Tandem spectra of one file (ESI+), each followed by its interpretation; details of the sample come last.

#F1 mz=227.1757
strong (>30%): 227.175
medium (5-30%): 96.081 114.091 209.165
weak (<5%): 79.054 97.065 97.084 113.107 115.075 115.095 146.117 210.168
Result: Ion formula C12H23N2O2+; adduct and structure open. Elutes at 0.9 min.
Peaks: 79.054 = C6H7+; 96.081 = C6H10N+; 113.107 = C6H13N2+; 114.091 = C6H12NO+; 115.075 = C6H11O2+; 146.117 = C7H16NO2+ (C5H7N lost); 209.165 = C12H21N2O+ (H2O lost); 227.175 = precursor

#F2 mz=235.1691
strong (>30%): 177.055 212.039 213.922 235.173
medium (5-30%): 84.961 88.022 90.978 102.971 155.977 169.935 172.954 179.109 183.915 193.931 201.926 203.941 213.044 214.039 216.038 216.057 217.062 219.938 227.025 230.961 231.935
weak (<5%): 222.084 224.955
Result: No annotation. Elutes at 1.0 min.

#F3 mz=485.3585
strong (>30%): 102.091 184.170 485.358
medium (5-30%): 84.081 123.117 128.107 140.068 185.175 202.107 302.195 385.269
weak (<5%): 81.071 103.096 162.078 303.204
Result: C26H49N2O6+; most likely C26H48N2O6 as [M+H]+. No structure assigned. Elutes at 1.2 min.
Peaks: 84.081 = C5H10N+; 102.091 = C5H12NO+; 128.107 = C7H14NO+; 184.170 = C11H22NO+; 202.107 = C9H16NO4+; 302.195 = C15H28NO5+; 385.269 = C20H37N2O5+; 485.358 = precursor
Ranked candidates for C26H48N2O6 [M+H]+: CC1(C)CC(OC(=O)CCC(=O)OC2CC(C)(C)N(CCO)C(C)(C)C2)CC(C)(C)N1CCO 0.49; CCON1C(C)(C)CC(OC(=O)CCC(=O)OC2CC(C)(C)N(OCC)C(C)(C)C2)CC1(C)C 0.05; none of these 0.46

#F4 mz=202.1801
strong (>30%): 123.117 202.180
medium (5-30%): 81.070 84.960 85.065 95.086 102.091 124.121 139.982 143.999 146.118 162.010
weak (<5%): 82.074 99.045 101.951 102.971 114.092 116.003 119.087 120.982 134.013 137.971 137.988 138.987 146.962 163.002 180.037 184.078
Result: Ion formula C11H24NO2+; adduct and structure open. Elutes at 1.5 min.
Peaks: 81.070 = C6H9+; 85.065 = C5H9O+; 95.086 = C7H11+; 102.091 = C5H12NO+; 146.118 = C7H16NO2+ (C4H8 lost); 202.180 = precursor
Ranked candidates for C11H23NO2 [M+H]+: 4-Hydroxy-1-(2-hydroxyethyl)-2,2,6,6-tetramethylpiperidine, CC1(C)CC(O)CC(C)(C)N1CCO 0.13; none of these 0.87

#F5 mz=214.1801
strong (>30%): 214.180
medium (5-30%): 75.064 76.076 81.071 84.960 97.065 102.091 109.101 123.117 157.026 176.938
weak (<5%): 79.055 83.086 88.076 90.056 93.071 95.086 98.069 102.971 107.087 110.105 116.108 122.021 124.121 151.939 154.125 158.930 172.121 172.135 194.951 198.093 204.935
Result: Ion formula C12H24NO2+; adduct and structure open. Elutes at 1.6 min.
Peaks: 81.071 = C6H9+; 93.071 = C7H9+; 95.086 = C7H11+; 97.065 = C6H9O+; 109.101 = C8H13+; 214.180 = precursor

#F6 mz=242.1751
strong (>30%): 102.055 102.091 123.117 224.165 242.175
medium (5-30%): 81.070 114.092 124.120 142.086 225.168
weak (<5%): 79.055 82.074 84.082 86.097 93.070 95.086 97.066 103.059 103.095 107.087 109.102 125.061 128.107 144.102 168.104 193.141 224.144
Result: C13H24NO3+; most likely C13H23NO3 as [M+H]+. No structure assigned. Elutes at 1.7 min.
Peaks: 81.070 = C6H9+; 84.082 = C5H10N+; 95.086 = C7H11+; 102.055 = C4H8NO2+; 102.091 = C5H12NO+; 114.092 = C6H12NO+; 128.107 = C7H14NO+; 142.086 = C7H12NO2+; 144.102 = C7H14NO2+ (C6H10O lost); 224.165 = C13H22NO2+ (H2O lost); 242.175 = precursor

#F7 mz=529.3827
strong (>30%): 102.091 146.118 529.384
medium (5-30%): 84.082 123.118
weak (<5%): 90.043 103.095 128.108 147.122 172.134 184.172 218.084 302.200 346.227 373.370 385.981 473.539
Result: C28H53N2O7+; most likely C28H52N2O7 as [M+H]+. No structure assigned. Elutes at 1.8 min.
Peaks: 84.082 = C5H10N+; 102.091 = C5H12NO+; 128.108 = C7H14NO+; 146.118 = C7H16NO2+; 529.384 = precursor

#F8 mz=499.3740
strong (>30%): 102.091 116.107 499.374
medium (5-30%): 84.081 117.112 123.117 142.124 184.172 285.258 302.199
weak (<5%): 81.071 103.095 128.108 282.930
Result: C27H51N2O6+; most likely C27H50N2O6 as [M+H]+. No structure assigned. Elutes at 1.8 min.
Peaks: 81.071 = C6H9+; 84.081 = C5H10N+; 102.091 = C5H12NO+; 116.107 = C6H14NO+; 499.374 = precursor

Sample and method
Sample origin: Zea mays with Bacillus subtilis
Instrument: Q-Exactive
Preparation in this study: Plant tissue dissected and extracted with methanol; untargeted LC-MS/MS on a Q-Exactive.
Extract: methanol
Treatment: Bacillus subtilis inoculation
Material: corn plant tissue
Study: Corn-Bacillus Interaction V
Accession: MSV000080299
